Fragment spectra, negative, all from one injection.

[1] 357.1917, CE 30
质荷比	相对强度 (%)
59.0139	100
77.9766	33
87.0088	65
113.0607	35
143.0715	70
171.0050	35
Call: Composition C18H29O7-; not identified further. Confidence 0.99. RT = 254 s.
Assigned peaks: 143.0715 C7H11O3-; 113.0607 C6H9O2-; 87.0088 C3H3O3-; 59.0139 C2H3O2-

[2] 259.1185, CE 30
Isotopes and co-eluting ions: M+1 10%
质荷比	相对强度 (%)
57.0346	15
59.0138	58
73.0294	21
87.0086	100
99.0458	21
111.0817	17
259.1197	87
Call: Composition C12H19O6-; not identified further. Confidence 1.00. RT = 256 s.
Assigned peaks: 259.1197 C12H19O6- precursor; 111.0817 C7H11O-; 99.0458 C5H7O2-; 87.0086 C3H3O3-; 73.0294 C3H5O2-; 59.0138 C2H3O2-; 57.0346 C3H5O-

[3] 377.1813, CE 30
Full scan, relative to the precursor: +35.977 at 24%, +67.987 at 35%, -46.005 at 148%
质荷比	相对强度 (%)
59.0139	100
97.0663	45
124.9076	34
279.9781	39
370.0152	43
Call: Composition C17H29O9-; not identified further. Confidence 0.96. RT = 254 s.
Assigned peaks: 97.0663 C6H9O-; 59.0139 C2H3O2-

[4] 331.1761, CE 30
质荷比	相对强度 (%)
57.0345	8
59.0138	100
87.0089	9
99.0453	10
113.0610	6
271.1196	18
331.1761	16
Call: Composition C16H27O7-; not identified further. Confidence 0.98. RT = 254 s.
Assigned peaks: 331.1761 C16H27O7- precursor; 271.1196 C13H19O6-; 113.0610 C6H9O2-; 99.0453 C5H7O2-; 87.0089 C3H3O3-; 59.0138 C2H3O2-; 57.0345 C3H5O-

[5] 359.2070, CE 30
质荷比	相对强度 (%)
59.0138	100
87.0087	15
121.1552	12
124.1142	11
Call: Composition C18H31O7-; not identified further. Confidence 0.91. RT = 255 s.
Assigned peaks: 87.0087 C3H3O3-; 59.0138 C2H3O2-

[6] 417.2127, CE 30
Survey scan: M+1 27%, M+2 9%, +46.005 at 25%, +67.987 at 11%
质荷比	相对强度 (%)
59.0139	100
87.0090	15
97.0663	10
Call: Composition C20H33O9-; not identified further. Confidence 0.97. RT = 255 s.
Assigned peaks: 97.0663 C6H9O-; 87.0090 C3H3O3-; 59.0139 C2H3O2-

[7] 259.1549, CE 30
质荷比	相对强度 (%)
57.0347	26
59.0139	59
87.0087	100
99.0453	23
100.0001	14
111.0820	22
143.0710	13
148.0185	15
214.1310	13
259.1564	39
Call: Composition C13H23O5-; not identified further. Confidence 1.00. RT = 254 s.
Assigned peaks: 259.1564 C13H23O5- precursor; 143.0710 C7H11O3-; 111.0820 C7H11O-; 99.0453 C5H7O2-; 87.0087 C3H3O3-; 59.0139 C2H3O2-; 57.0347 C3H5O-

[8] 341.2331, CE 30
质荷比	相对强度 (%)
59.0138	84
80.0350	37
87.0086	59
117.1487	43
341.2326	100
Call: Composition C19H33O5-; not identified further. Confidence 0.93. RT = 254 s.
Assigned peaks: 341.2326 C19H33O5- precursor; 87.0086 C3H3O3-; 59.0138 C2H3O2-

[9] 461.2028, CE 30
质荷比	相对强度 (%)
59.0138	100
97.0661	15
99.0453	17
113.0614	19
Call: Composition C21H33O11-; not identified further. Confidence 0.99. RT = 257 s.
Assigned peaks: 113.0614 C6H9O2-; 99.0453 C5H7O2-; 97.0661 C6H9O-; 59.0138 C2H3O2-

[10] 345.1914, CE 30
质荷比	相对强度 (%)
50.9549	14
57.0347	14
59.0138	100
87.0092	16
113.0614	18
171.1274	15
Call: Composition C17H29O7-; not identified further. Confidence 0.98. RT = 257 s.
Assigned peaks: 113.0614 C6H9O2-; 87.0092 C3H3O3-; 59.0138 C2H3O2-; 57.0347 C3H5O-

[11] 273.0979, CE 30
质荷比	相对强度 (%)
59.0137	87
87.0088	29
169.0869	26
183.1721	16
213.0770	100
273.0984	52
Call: Composition C12H17O7-; not identified further. Confidence 0.99. RT = 255 s.
Assigned peaks: 273.0984 C12H17O7- precursor; 213.0770 C10H13O5-; 169.0869 C9H13O3-; 87.0088 C3H3O3-; 59.0137 C2H3O2-

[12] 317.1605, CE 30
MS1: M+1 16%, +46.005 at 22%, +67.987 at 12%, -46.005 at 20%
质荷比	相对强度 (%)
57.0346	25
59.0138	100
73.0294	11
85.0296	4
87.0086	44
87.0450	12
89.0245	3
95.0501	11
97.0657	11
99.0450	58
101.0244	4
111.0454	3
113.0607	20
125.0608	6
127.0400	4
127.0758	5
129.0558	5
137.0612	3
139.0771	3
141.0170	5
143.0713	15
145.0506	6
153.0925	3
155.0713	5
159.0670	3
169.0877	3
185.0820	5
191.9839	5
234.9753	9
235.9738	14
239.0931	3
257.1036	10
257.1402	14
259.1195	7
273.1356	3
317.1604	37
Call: Composition C15H25O7-; not identified further. Confidence 0.97. RT = 255 s.
Assigned peaks: 317.1604 C15H25O7- precursor; 259.1195 C12H19O6-; 257.1402 C13H21O5-; 257.1036 C12H17O6-; 185.0820 C9H13O4-; 155.0713 C8H11O3-; 145.0506 C6H9O4-; 143.0713 C7H11O3-; 129.0558 C6H9O3-; 127.0758 C7H11O2-; 127.0400 C6H7O3-; 125.0608 C7H9O2-; 113.0607 C6H9O2-; 101.0244 C4H5O3-; 99.0450 C5H7O2-; 97.0657 C6H9O-; 95.0501 C6H7O-; 87.0450 C4H7O2-; 87.0086 C3H3O3-; 85.0296 C4H5O2-; 73.0294 C3H5O2-; 59.0138 C2H3O2-; 57.0346 C3H5O-

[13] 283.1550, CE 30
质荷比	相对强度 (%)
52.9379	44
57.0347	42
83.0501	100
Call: Composition C15H23O5-; not identified further. Confidence 0.93. RT = 254 s.
Assigned peaks: 83.0501 C5H7O-; 57.0347 C3H5O-

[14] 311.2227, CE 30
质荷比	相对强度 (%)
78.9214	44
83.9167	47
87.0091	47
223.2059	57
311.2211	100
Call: Composition C18H31O4-; not identified further. Confidence 0.97. RT = 254 s.
Assigned peaks: 311.2211 C18H31O4- precursor; 223.2059 C15H27O-; 87.0091 C3H3O3-

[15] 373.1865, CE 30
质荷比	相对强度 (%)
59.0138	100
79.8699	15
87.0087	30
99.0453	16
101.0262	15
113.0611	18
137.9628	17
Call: Composition C18H29O8-; not identified further. Confidence 0.91. RT = 256 s.
Assigned peaks: 113.0611 C6H9O2-; 99.0453 C5H7O2-; 87.0087 C3H3O3-; 59.0138 C2H3O2-

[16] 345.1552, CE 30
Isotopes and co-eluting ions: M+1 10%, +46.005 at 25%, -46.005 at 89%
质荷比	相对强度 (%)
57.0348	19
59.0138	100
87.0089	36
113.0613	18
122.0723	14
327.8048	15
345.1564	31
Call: Composition C16H25O8-; not identified further. Confidence 0.97. RT = 255 s.
Assigned peaks: 345.1564 C16H25O8- precursor; 113.0613 C6H9O2-; 87.0089 C3H3O3-; 59.0138 C2H3O2-; 57.0348 C3H5O-

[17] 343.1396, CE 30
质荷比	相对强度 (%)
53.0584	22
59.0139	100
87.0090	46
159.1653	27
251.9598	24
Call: Composition C16H23O8-; not identified further. Confidence 0.90. RT = 257 s.
Assigned peaks: 87.0090 C3H3O3-; 59.0139 C2H3O2-

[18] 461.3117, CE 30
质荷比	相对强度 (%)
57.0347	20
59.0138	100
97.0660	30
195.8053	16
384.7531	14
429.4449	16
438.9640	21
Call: Composition C24H45O8-; not identified further. Another ion of the same compound would help confirm this. Confidence 0.91. RT = 254 s.
Assigned peaks: 97.0660 C6H9O-; 59.0138 C2H3O2-; 57.0347 C3H5O-

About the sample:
Organism: Caenorhabditis elegans
Acquired on: Thermo Orbitrap ID-X Tribrid
Method: negative mode lipidomics, C18
Material: whole worms (day 1 adults)
Time: day 1 adult
Medium: NGM plates with OP50, 51 mM NaCl
Genotype: osm-8(dr170) mutant
Run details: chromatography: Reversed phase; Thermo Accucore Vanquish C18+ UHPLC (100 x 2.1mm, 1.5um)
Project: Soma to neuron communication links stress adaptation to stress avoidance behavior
